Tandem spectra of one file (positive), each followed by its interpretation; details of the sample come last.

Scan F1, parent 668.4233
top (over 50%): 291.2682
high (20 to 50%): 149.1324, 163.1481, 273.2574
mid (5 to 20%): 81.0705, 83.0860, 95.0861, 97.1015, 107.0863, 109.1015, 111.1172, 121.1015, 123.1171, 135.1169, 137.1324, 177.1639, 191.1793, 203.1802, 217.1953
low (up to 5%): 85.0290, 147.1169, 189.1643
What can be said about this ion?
Ion C32H62NO13+, likely [M+NH4]+ of C32H58O13; structure open. Class: Prenol lipids. tR 5.6 min.
Annotated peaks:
m/z 81.0705 C6H9+
m/z 83.0860 C6H11+
m/z 85.0290 C4H5O2+
m/z 95.0861 C7H11+
m/z 97.1015 C7H13+
m/z 107.0863 C8H11+
m/z 109.1015 C8H13+
m/z 111.1172 C8H15+
m/z 121.1015 C9H13+
m/z 123.1171 C9H15+
m/z 135.1169 C10H15+
m/z 137.1324 C10H17+
m/z 149.1324 C11H17+
m/z 163.1481 C12H19+
m/z 177.1639 C13H21+
m/z 191.1793 C14H23+
m/z 203.1802 C15H23+
m/z 217.1953 C16H25+
m/z 273.2574 C20H33+
m/z 291.2682 C20H35O+

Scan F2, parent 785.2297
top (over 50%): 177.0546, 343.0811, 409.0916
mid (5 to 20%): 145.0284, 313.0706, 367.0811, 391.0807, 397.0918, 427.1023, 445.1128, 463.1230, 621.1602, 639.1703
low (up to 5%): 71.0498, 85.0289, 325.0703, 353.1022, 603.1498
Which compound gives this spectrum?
Ion C38H41O18+, likely [M+H]+ of C38H40O18; structure open. Class: Flavonoids. tR 5.6 min.
Annotated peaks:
m/z 145.0284 C9H5O2+
m/z 177.0546 C10H9O3+
m/z 313.0706 C17H13O6+
m/z 343.0811 C18H15O7+
m/z 367.0811 C20H15O7+
m/z 391.0807 C22H15O7+
m/z 397.0918 C21H17O8+
m/z 409.0916 C22H17O8+
m/z 427.1023 C22H19O9+
m/z 445.1128 C22H21O10+
m/z 463.1230 C22H23O11+
m/z 621.1602 C32H29O13+
m/z 639.1703 C32H31O14+

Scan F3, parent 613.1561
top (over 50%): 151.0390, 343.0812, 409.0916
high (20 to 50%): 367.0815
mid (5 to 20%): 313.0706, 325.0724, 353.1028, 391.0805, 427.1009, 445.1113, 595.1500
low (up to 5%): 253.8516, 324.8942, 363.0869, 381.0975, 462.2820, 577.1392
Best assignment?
Ion C30H29O14+, likely [M+H]+ of C30H28O14; structure open. tR 5.6 min.
Annotated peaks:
m/z 151.0390 C8H7O3+
m/z 313.0706 C17H13O6+
m/z 325.0724 C18H13O6+
m/z 343.0812 C18H15O7+
m/z 353.1028 C20H17O6+
m/z 367.0815 C20H15O7+
m/z 391.0805 C22H15O7+
m/z 409.0916 C22H17O8+
m/z 427.1009 C22H19O9+
m/z 445.1113 C22H21O10+
Possible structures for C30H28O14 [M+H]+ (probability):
19% COc1cc(C(=O)OCC2OC(c3c(O)cc4oc(-c5ccc(O)c(OC)c5)cc(=O)c4c3O)C(O)C(O)C2O)ccc1O (in silico)
81% not listed

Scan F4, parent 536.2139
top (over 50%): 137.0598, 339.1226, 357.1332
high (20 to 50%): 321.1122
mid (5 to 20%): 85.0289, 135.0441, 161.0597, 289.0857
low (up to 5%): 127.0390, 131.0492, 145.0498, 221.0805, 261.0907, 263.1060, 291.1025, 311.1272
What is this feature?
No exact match. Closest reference: Styraxlignolide f, COc1ccc(CC2C(=O)OCC2Cc2ccc(OC3OC(CO)C(O)C(O)C3O)c(OC)c2)cc1OC ([M+NH4]+ 552.2439), shifted by -16.0313 (-CH4). That gives C26H30O11 ([M+NH4]+). Treat the relationship as a lead only. tR 5.7 min.
Annotated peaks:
m/z 85.0289 C4H5O2+
m/z 131.0492 C9H7O+
m/z 135.0441 C8H7O2+
m/z 137.0598 C8H9O2+
m/z 161.0597 C10H9O2+
m/z 221.0805 C12H13O4+
m/z 261.0907 C18H13O2+
m/z 263.1060 C18H15O2+
m/z 289.0857 C19H13O3+
m/z 339.1226 C20H19O5+
m/z 357.1332 C20H21O6+

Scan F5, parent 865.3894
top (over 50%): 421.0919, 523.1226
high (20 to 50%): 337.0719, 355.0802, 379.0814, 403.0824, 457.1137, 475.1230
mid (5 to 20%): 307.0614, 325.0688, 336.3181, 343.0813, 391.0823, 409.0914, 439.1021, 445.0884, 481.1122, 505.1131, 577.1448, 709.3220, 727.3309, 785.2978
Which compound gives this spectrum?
No annotation. tR 5.7 min.

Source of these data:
Organism or sample type: Welwitschia mirabilis
Acquired on: Orbitrap Fusion
Study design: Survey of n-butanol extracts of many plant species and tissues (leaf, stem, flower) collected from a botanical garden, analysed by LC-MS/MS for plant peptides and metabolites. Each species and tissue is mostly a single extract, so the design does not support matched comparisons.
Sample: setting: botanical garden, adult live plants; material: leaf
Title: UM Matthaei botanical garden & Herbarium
